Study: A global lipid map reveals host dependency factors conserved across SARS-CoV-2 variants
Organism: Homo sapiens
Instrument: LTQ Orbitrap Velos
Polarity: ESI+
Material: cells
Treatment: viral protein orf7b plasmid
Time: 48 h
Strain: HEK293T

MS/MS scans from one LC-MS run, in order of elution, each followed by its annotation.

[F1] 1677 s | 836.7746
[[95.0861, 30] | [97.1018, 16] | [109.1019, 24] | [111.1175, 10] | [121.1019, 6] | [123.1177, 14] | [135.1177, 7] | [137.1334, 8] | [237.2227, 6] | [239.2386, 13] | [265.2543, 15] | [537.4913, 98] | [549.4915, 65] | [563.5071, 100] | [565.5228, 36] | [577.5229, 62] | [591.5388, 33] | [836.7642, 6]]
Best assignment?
Lipid: TG 49:1 (C52H98O6, [M+NH4]+).
Annotated peaks: 95.0861 = C7H11+; 97.1018 = C7H13+; 109.1019 = C8H13+; 111.1175 = C8H15+; 121.1019 = C9H13+; 123.1177 = C9H15+; 135.1177 = C10H15+; 137.1334 = C10H17+; 237.2227 = C16H29O+; 239.2386 = C16H31O+; 265.2543 = C18H33O+; 537.4913 = C34H65O4+; 549.4915 = C35H65O4+; 563.5071 = C36H67O4+; 565.5228 = C36H69O4+; 577.5229 = C37H69O4+; 591.5388 = C38H71O4+

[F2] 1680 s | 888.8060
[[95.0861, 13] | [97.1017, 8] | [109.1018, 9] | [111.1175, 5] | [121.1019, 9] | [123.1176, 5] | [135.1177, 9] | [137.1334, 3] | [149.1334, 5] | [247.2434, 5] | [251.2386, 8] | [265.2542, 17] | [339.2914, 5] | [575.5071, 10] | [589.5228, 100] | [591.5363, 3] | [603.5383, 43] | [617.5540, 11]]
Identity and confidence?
Level 3: TG 53:3 | C56H102O6 | [M+NH4]+. Only the total of carbons and double bonds is known.
Annotated peaks: 95.0861 = C7H11+; 97.1017 = C7H13+; 109.1018 = C8H13+; 111.1175 = C8H15+; 121.1019 = C9H13+; 123.1176 = C9H15+; 135.1177 = C10H15+; 149.1334 = C11H17+; 247.2434 = C18H31+; 251.2386 = C17H31O+; 265.2542 = C18H33O+; 339.2914 = C21H39O3+; 575.5071 = C37H67O4+; 589.5228 = C38H69O4+; 603.5383 = C39H71O4+; 617.5540 = C40H73O4+

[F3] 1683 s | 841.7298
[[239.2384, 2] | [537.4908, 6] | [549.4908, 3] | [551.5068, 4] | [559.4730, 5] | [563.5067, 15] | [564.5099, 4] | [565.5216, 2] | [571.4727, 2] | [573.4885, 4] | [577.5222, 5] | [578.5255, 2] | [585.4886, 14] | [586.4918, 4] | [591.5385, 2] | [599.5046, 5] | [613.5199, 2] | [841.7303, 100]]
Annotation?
C52H98NaO6+; most likely C52H98O6 as [M+Na]+. No structure assigned. Estimated probability 0.94.
Annotated peaks: 239.2384 = C16H31O+; 537.4908 = C34H65O4+; 549.4908 = C35H65O4+; 551.5068 = C35H67O4+; 559.4730 = C34H64NaO4+; 563.5067 = C36H67O4+; 571.4727 = C35H64NaO4+; 573.4885 = C35H66NaO4+; 577.5222 = C37H69O4+; 585.4886 = C36H66NaO4+; 591.5385 = C38H71O4+; 599.5046 = C37H68NaO4+; 613.5199 = C38H70NaO4+; 841.7303 = C52H98NaO6+ precursor

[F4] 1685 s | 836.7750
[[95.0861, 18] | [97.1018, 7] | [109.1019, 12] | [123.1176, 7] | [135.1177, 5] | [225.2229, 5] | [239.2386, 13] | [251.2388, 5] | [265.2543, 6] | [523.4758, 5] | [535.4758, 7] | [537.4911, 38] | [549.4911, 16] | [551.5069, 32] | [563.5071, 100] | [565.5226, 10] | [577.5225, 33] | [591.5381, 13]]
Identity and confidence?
Level 3: TG 49:1 | C52H98O6 | [M+NH4]+.
Annotated peaks: 95.0861 = C7H11+; 97.1018 = C7H13+; 109.1019 = C8H13+; 123.1176 = C9H15+; 135.1177 = C10H15+; 225.2229 = C15H29O+; 239.2386 = C16H31O+; 251.2388 = C17H31O+; 265.2543 = C18H33O+; 523.4758 = C33H63O4+; 535.4758 = C34H63O4+; 537.4911 = C34H65O4+; 549.4911 = C35H65O4+; 551.5069 = C35H67O4+; 563.5071 = C36H67O4+; 565.5226 = C36H69O4+; 577.5225 = C37H69O4+; 591.5381 = C38H71O4+

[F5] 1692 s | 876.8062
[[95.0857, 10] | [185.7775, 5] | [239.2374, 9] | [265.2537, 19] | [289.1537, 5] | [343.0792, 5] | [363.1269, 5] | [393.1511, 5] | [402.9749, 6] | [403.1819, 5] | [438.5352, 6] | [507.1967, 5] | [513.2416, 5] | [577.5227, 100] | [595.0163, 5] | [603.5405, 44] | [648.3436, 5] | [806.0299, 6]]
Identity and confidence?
Level 3: TG 52:2 | C55H102O6 | [M+NH4]+. Only the total of carbons and double bonds is known.
Annotated peaks: 95.0857 = C7H11+; 239.2374 = C16H31O+; 265.2537 = C18H33O+; 577.5227 = C37H69O4+

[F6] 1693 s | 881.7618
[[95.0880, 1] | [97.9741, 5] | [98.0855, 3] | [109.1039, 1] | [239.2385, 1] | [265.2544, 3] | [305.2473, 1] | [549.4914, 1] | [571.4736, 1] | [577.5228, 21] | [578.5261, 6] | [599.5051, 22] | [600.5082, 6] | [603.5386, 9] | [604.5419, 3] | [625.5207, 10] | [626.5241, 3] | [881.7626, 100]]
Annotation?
C55H102NaO6+; most likely C55H102O6 as [M+Na]+. No structure assigned. Estimated probability 0.93.
Annotated peaks: 239.2385 = C16H31O+; 265.2544 = C18H33O+; 549.4914 = C35H65O4+; 577.5228 = C37H69O4+; 603.5386 = C39H71O4+; 625.5207 = C39H70NaO4+; 881.7626 = C55H102NaO6+ precursor

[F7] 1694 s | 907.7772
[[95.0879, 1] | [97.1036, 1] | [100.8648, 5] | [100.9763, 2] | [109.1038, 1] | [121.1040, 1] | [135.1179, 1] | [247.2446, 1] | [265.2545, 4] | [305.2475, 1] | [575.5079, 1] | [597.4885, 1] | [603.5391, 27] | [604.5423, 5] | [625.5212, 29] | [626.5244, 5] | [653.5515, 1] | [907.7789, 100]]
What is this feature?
Tentative: TG 54:3 (C57H104O6, [M+Na]+).
Annotated peaks: 135.1179 = C10H15+; 265.2545 = C18H33O+; 305.2475 = C18H34NaO2+; 603.5391 = C39H71O4+; 907.7789 = C57H104NaO6+ precursor

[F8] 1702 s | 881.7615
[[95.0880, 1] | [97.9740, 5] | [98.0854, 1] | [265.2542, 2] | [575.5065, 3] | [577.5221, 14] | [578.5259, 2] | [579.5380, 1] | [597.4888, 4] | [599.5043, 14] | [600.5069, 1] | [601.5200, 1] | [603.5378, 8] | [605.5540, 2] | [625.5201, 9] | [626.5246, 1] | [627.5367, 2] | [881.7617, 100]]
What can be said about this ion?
C55H102NaO6+; most likely C55H102O6 as [M+Na]+. No structure assigned. Estimated probability 0.94.
Annotated peaks: 265.2542 = C18H33O+; 575.5065 = C37H67O4+; 577.5221 = C37H69O4+; 579.5380 = C37H71O4+; 597.4888 = C37H66NaO4+; 599.5043 = C37H68NaO4+; 601.5200 = C37H70NaO4+; 603.5378 = C39H71O4+; 605.5540 = C39H73O4+; 625.5201 = C39H70NaO4+; 881.7617 = C55H102NaO6+ precursor

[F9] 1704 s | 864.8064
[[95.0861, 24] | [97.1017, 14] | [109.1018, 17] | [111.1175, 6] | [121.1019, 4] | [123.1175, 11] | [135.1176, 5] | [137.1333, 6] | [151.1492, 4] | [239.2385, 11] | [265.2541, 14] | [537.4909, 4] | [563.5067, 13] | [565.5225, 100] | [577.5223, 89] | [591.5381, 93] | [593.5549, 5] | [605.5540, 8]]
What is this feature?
[M+NH4]+ of TG 51:1, C54H102O6 (rule-based lipid annotation).
Annotated peaks: 95.0861 = C7H11+; 97.1017 = C7H13+; 109.1018 = C8H13+; 111.1175 = C8H15+; 121.1019 = C9H13+; 123.1175 = C9H15+; 135.1176 = C10H15+; 137.1333 = C10H17+; 239.2385 = C16H31O+; 265.2541 = C18H33O+; 563.5067 = C36H67O4+; 565.5225 = C36H69O4+; 577.5223 = C37H69O4+; 591.5381 = C38H71O4+; 593.5549 = C38H73O4+; 605.5540 = C39H73O4+

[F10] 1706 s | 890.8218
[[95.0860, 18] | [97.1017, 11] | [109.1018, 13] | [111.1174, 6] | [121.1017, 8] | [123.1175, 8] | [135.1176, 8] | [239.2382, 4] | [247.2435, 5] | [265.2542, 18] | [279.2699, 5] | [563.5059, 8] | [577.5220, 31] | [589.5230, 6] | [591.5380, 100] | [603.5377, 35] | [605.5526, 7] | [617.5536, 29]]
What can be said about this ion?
triacylglycerol; TG 53:2; C56H104O6; [M+NH4]+.
Annotated peaks: 95.0860 = C7H11+; 97.1017 = C7H13+; 109.1018 = C8H13+; 111.1174 = C8H15+; 121.1017 = C9H13+; 123.1175 = C9H15+; 135.1176 = C10H15+; 239.2382 = C16H31O+; 247.2435 = C18H31+; 265.2542 = C18H33O+; 279.2699 = C19H35O+; 563.5059 = C36H67O4+; 577.5220 = C37H69O4+; 589.5230 = C38H69O4+; 591.5380 = C38H71O4+; 603.5377 = C39H71O4+; 605.5526 = C39H73O4+; 617.5536 = C40H73O4+

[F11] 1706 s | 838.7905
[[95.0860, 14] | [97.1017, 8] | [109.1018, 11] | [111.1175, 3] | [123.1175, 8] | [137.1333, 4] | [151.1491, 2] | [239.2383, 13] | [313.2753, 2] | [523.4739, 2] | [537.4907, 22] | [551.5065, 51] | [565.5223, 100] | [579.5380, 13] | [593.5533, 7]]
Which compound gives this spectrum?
Lipid: TG 49:0 (C52H100O6, [M+NH4]+).
Annotated peaks: 95.0860 = C7H11+; 97.1017 = C7H13+; 109.1018 = C8H13+; 123.1175 = C9H15+; 137.1333 = C10H17+; 239.2383 = C16H31O+; 537.4907 = C34H65O4+; 551.5065 = C35H67O4+; 565.5223 = C36H69O4+; 579.5380 = C37H71O4+; 593.5533 = C38H73O4+

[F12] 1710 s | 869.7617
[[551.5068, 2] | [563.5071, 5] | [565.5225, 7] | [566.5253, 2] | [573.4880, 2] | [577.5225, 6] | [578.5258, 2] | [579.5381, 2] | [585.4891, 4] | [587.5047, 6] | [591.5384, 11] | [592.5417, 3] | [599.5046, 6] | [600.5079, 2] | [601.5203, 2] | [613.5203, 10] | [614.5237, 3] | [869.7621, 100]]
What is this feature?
C54H102NaO6+; most likely C54H102O6 as [M+Na]+. No structure assigned. Estimated probability 0.94.
Annotated peaks: 551.5068 = C35H67O4+; 563.5071 = C36H67O4+; 565.5225 = C36H69O4+; 573.4880 = C35H66NaO4+; 577.5225 = C37H69O4+; 579.5381 = C37H71O4+; 585.4891 = C36H66NaO4+; 587.5047 = C36H68NaO4+; 591.5384 = C38H71O4+; 599.5046 = C37H68NaO4+; 601.5203 = C37H70NaO4+; 613.5203 = C38H70NaO4+; 869.7621 = C54H102NaO6+ precursor

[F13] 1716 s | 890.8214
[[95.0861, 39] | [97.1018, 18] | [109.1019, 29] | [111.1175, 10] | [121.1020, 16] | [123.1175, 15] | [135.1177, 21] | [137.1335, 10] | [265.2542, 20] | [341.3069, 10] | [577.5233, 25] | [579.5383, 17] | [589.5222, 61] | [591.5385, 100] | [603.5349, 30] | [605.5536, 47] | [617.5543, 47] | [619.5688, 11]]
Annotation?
Lipid: TG 53:2 (C56H104O6, [M+NH4]+).
Annotated peaks: 95.0861 = C7H11+; 97.1018 = C7H13+; 109.1019 = C8H13+; 111.1175 = C8H15+; 121.1020 = C9H13+; 123.1175 = C9H15+; 135.1177 = C10H15+; 137.1335 = C10H17+; 265.2542 = C18H33O+; 341.3069 = C21H41O3+; 577.5233 = C37H69O4+; 579.5383 = C37H71O4+; 589.5222 = C38H69O4+; 591.5385 = C38H71O4+; 605.5536 = C39H73O4+; 617.5543 = C40H73O4+; 619.5688 = C40H75O4+

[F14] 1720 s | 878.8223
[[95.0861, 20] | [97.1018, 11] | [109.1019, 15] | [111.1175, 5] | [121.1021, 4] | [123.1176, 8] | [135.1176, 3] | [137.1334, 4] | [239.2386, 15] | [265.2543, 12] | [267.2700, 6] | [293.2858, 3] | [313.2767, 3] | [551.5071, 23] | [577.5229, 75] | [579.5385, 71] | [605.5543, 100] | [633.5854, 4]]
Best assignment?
Level 3: TG 52:1 | C55H104O6 | [M+NH4]+.
Annotated peaks: 95.0861 = C7H11+; 97.1018 = C7H13+; 109.1019 = C8H13+; 111.1175 = C8H15+; 123.1176 = C9H15+; 137.1334 = C10H17+; 239.2386 = C16H31O+; 265.2543 = C18H33O+; 267.2700 = C18H35O+; 551.5071 = C35H67O4+; 577.5229 = C37H69O4+; 579.5385 = C37H71O4+; 605.5543 = C39H73O4+

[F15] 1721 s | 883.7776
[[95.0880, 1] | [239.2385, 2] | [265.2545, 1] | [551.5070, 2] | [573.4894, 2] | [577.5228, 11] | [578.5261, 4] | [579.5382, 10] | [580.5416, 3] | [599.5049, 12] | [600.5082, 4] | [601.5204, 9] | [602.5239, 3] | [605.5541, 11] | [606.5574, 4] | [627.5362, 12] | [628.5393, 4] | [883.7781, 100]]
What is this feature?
C55H104NaO6+; most likely C55H104O6 as [M+Na]+. No structure assigned. Estimated probability 0.99.
Annotated peaks: 239.2385 = C16H31O+; 265.2545 = C18H33O+; 551.5070 = C35H67O4+; 577.5228 = C37H69O4+; 579.5382 = C37H71O4+; 599.5049 = C37H68NaO4+; 601.5204 = C37H70NaO4+; 605.5541 = C39H73O4+; 627.5362 = C39H72NaO4+; 883.7781 = C55H104NaO6+ precursor

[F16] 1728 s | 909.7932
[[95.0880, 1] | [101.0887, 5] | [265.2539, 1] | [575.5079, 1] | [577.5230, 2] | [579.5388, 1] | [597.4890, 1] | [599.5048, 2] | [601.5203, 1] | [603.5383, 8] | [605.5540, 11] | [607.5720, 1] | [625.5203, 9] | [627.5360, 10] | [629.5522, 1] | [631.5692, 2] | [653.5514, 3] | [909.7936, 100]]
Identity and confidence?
C57H106NaO6+; most likely C57H106O6 as [M+Na]+. No structure assigned. Likely class: Glycerolipids. Estimated probability 0.97.
Annotated peaks: 265.2539 = C18H33O+; 575.5079 = C37H67O4+; 577.5230 = C37H69O4+; 579.5388 = C37H71O4+; 597.4890 = C37H66NaO4+; 599.5048 = C37H68NaO4+; 601.5203 = C37H70NaO4+; 603.5383 = C39H71O4+; 605.5540 = C39H73O4+; 625.5203 = C39H70NaO4+; 627.5360 = C39H72NaO4+; 653.5514 = C41H74NaO4+; 909.7936 = C57H106NaO6+ precursor

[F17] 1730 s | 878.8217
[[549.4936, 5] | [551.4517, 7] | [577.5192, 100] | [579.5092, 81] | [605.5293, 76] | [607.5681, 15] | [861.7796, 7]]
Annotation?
Level 3: TG 52:1 | C55H104O6 | [M+NH4]+.
Annotated peaks: 607.5681 = C39H75O4+

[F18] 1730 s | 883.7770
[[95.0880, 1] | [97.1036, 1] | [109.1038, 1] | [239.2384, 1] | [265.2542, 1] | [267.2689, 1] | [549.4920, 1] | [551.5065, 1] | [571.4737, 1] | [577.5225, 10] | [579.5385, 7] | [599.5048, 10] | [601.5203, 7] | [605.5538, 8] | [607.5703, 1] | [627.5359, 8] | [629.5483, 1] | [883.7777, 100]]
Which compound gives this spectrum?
C55H104NaO6+; most likely C55H104O6 as [M+Na]+. No structure assigned. Estimated probability 0.96.
Annotated peaks: 239.2384 = C16H31O+; 265.2542 = C18H33O+; 267.2689 = C18H35O+; 549.4920 = C35H65O4+; 551.5065 = C35H67O4+; 571.4737 = C35H64NaO4+; 577.5225 = C37H69O4+; 579.5385 = C37H71O4+; 599.5048 = C37H68NaO4+; 601.5203 = C37H70NaO4+; 605.5538 = C39H73O4+; 607.5703 = C39H75O4+; 627.5359 = C39H72NaO4+; 883.7777 = C55H104NaO6+ precursor

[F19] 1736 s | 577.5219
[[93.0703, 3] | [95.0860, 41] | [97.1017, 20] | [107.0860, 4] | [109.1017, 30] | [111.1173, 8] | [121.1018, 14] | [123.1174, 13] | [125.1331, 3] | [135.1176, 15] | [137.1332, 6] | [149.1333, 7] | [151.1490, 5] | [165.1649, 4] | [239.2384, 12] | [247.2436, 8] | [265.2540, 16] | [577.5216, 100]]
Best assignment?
Ion formula C37H69O4+; adduct and structure open. Estimated probability 1.00.
Annotated peaks: 93.0703 = C7H9+; 95.0860 = C7H11+; 97.1017 = C7H13+; 107.0860 = C8H11+; 109.1017 = C8H13+; 111.1173 = C8H15+; 121.1018 = C9H13+; 123.1174 = C9H15+; 125.1331 = C9H17+; 135.1176 = C10H15+; 137.1332 = C10H17+; 149.1333 = C11H17+; 151.1490 = C11H19+; 165.1649 = C12H21+; 239.2384 = C16H31O+; 247.2436 = C18H31+; 265.2540 = C18H33O+; 577.5216 = C37H69O4+ precursor

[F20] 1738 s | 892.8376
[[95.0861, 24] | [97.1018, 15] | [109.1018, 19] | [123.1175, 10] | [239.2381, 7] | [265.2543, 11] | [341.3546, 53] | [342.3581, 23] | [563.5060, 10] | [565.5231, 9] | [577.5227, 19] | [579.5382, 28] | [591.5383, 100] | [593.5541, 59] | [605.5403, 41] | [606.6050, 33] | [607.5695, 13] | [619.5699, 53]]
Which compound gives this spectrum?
Ion formula C56H110NO6+; adduct and structure open. Estimated probability 1.00.
Annotated peaks: 95.0861 = C7H11+; 97.1018 = C7H13+; 109.1018 = C8H13+; 123.1175 = C9H15+; 239.2381 = C16H31O+; 265.2543 = C18H33O+; 563.5060 = C36H67O4+; 565.5231 = C36H69O4+; 577.5227 = C37H69O4+; 579.5382 = C37H71O4+; 591.5383 = C38H71O4+; 593.5541 = C38H73O4+; 605.5403 = C38H71NO4+•; 607.5695 = C39H75O4+; 619.5699 = C40H75O4+

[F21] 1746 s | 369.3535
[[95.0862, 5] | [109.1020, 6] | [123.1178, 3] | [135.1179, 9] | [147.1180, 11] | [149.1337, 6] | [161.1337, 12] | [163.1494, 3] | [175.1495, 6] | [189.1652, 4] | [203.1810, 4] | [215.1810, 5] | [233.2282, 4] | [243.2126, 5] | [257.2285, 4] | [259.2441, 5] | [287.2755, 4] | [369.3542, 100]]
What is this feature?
Ion formula C27H45+; adduct and structure open. Likely class: Steroids and steroid derivatives. Estimated probability 1.00.
Annotated peaks: 95.0862 = C7H11+; 109.1020 = C8H13+; 123.1178 = C9H15+; 135.1179 = C10H15+; 147.1180 = C11H15+; 149.1337 = C11H17+; 161.1337 = C12H17+; 163.1494 = C12H19+; 175.1495 = C13H19+; 189.1652 = C14H21+; 203.1810 = C15H23+; 215.1810 = C16H23+; 233.2282 = C17H29+; 243.2126 = C18H27+; 257.2285 = C19H29+; 259.2441 = C19H31+; 287.2755 = C21H35+ loss of C6H10; 369.3542 = C27H45+ precursor

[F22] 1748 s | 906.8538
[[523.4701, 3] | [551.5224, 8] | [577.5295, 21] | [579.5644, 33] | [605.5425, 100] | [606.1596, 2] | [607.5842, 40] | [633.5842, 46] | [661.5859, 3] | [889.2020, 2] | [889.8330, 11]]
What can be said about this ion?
Ion formula C57H112NO6+; adduct and structure open. Estimated probability 0.98.
Annotated peaks: 605.5425 = C38H71NO4+•; 633.5842 = C41H77O4+

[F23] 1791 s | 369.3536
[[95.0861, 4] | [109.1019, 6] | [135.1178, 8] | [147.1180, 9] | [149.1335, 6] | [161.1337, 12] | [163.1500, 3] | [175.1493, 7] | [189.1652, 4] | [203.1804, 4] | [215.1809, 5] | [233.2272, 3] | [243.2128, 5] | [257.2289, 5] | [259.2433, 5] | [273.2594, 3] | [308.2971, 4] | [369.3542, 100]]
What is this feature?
Ion formula C27H45+; adduct and structure open. Estimated probability 1.00.
Annotated peaks: 95.0861 = C7H11+; 109.1019 = C8H13+; 135.1178 = C10H15+; 147.1180 = C11H15+; 149.1335 = C11H17+; 161.1337 = C12H17+; 163.1500 = C12H19+; 175.1493 = C13H19+; 189.1652 = C14H21+; 203.1804 = C15H23+; 215.1809 = C16H23+; 233.2272 = C17H29+; 243.2128 = C18H27+; 259.2433 = C19H31+; 273.2594 = C20H33+ loss of C7H12; 369.3542 = C27H45+ precursor
